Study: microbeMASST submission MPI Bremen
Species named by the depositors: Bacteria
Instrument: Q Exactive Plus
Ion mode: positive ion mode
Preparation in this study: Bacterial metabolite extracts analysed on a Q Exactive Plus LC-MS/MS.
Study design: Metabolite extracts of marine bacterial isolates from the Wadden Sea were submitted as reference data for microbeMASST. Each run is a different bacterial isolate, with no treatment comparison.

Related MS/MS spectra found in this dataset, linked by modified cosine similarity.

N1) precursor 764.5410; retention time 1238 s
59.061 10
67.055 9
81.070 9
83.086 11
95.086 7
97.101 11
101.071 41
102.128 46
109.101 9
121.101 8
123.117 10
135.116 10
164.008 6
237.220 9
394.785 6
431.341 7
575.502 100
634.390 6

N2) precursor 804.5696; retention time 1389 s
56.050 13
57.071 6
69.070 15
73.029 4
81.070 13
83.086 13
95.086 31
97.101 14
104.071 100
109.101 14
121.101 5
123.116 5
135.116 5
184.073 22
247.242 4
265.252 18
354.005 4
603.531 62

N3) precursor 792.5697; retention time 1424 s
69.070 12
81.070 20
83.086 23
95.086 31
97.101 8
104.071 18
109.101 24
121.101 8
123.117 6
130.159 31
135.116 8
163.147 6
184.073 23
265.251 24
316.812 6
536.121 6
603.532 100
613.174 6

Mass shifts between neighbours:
N3 to N2: +12.000, +C
N1 to N3: +28.029, +C2H4

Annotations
N2: C43H83NO10P+; most likely C43H82NO10P as [M+H]+. No structure assigned. (p = 0.91)
N3: Ion formula C42H83NO10P+; adduct and structure open.
N1: Ion formula C40H79NO10P+; adduct and structure open. Class: Glycerophospholipids.
